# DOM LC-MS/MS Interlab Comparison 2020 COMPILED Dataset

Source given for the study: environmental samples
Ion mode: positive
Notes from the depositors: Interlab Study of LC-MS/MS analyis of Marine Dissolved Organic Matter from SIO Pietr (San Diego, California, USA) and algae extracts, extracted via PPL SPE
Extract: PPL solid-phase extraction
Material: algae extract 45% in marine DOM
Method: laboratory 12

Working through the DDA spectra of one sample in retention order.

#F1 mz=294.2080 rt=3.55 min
• Mz 84.0455 Int 241 "C4H6NO+"
• Mz 120.0816 Int 999 "C8H10N+ loss of C9H18O3"
• Mz 130.0505 Int 86 "C5H8NO3+ loss of C12H20"
• Mz 131.0498 Int 52 "C9H7O+ loss of C8H21NO2"
• Mz 136.0762 Int 54 "C8H10NO+ loss of C9H18O2"
• Mz 149.0604 Int 45 "C9H9O2+ loss of C8H19NO"
• Mz 166.0871 Int 550 "C9H12NO2+ loss of C8H16O"
• Mz 186.0923 Int 90
• Mz 232.0977 Int 94
• Mz 275.1401 Int 42
• Mz 277.1196 Int 73
• Mz 277.1556 Int 41
• Mz 278.1036 Int 93
• Mz 294.2079 Int 361 "C17H28NO3+ (precursor)"
Annotation?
Likely formula C17H27NO3 ([M+H]+, ion C17H28NO3+). (p = 0.92).
Candidates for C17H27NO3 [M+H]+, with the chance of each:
  2-(1-hydroxyoctylamino)-3-phenylpropanoic acid, CCCCCCCC(O)NC(Cc1ccccc1)C(=O)O (14%)
  not listed (86%)

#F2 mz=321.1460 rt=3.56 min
• Mz 70.0663 Int 37 "C4H8N+"
• Mz 229.0983 Int 49 "C13H13N2O2+ loss of C3H8O3"
• Mz 258.1140 Int 38 "C15H16NO3+ loss of CH5NO2"
• Mz 259.1455 Int 59 "C15H19N2O2+ loss of CH2O3"
• Mz 275.1058 Int 42 "C14H15N2O4+ loss of C2H6O"
• Mz 275.1410 Int 46 "C15H19N2O3+ loss of CH2O2"
• Mz 277.1573 Int 33 "C15H21N2O3+ loss of CO2"
• Mz 285.1241 Int 35 "C16H17N2O3+ loss of 2 H2O"
• Mz 289.0839 Int 47
• Mz 289.1200 Int 152 "C15H17N2O4+ loss of CH4O"
• Mz 303.0989 Int 58
• Mz 303.1352 Int 347 "C16H19N2O4+ loss of H2O"
• Mz 304.1202 Int 57 "C16H18NO5+ loss of NH3"
• Mz 321.1466 Int 999 "C16H21N2O5+ (precursor)"
What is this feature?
Composition C16H21N2O5+; not identified further. (p = 0.99)

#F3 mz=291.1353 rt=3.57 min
• Mz 101.0608 Int 115 "C5H9O2+ loss of C10H10N2O2"
• Mz 126.0558 Int 87 "C6H8NO2+ loss of C9H11NO2"
• Mz 126.0923 Int 65 "C7H12NO+ loss of C8H7NO3"
• Mz 138.0556 Int 403 "C7H8NO2+ loss of C8H11NO2"
• Mz 144.0664 Int 85 "C6H10NO3+ loss of C9H9NO"
• Mz 163.1126 Int 124 "C11H15O+ loss of C4H4N2O3"
• Mz 231.1143 Int 212 "C13H15N2O2+ loss of C2H4O2"
• Mz 246.1113 Int 74
• Mz 259.1088 Int 139 "C14H15N2O3+ loss of CH4O"
• Mz 273.1251 Int 216 "C15H17N2O3+ loss of H2O"
• Mz 273.1636 Int 77
• Mz 274.1101 Int 87 "C15H16NO4+ loss of NH3"
• Mz 274.1469 Int 66
• Mz 291.1365 Int 999 "C15H19N2O4+ (precursor)"
Annotation?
Composition C15H19N2O4+; not identified further. (p = 0.99)

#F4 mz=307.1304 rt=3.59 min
• Mz 84.0455 Int 96 "C4H6NO+"
• Mz 104.0538 Int 134
• Mz 124.0765 Int 58 "C7H10NO+ loss of C8H9NO4"
• Mz 147.0481 Int 111
• Mz 164.0743 Int 185
• Mz 246.1116 Int 62
• Mz 247.1113 Int 69
• Mz 261.1235 Int 111 "C14H17N2O3+ loss of CH2O2"
• Mz 262.1091 Int 87 "C14H16NO4+ loss of CH3NO"
• Mz 275.1036 Int 91 "C14H15N2O4+ loss of CH4O"
• Mz 289.1195 Int 255 "C15H17N2O4+ loss of H2O"
• Mz 289.1560 Int 116
• Mz 290.1050 Int 133 "C15H16NO5+ loss of NH3"
• Mz 307.1306 Int 999 "C15H19N2O5+ (precursor)"
Which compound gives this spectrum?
Composition C15H19N2O5+; not identified further. (p = 0.98)

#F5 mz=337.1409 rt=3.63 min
• Mz 120.0812 Int 76 "C8H10N+"
• Mz 246.1125 Int 68 "C14H16NO3+ loss of C2H5NO3"
• Mz 274.1093 Int 100 "C15H16NO4+ loss of CH5NO2"
• Mz 277.1198 Int 91 "C14H17N2O4+ loss of C2H4O2"
• Mz 291.1337 Int 143
• Mz 292.1155 Int 90
• Mz 301.1190 Int 85 "C16H17N2O4+ loss of 2 H2O"
• Mz 305.1148 Int 120 "C15H17N2O5+ loss of CH4O"
• Mz 319.0915 Int 68
• Mz 319.1297 Int 333 "C16H19N2O5+ loss of H2O"
• Mz 319.1674 Int 104
• Mz 320.1116 Int 129
• Mz 320.1545 Int 90
• Mz 337.1410 Int 999 "C16H21N2O6+ (precursor)"
Identity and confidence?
Composition C16H21N2O6+; not identified further. (p = 0.99)
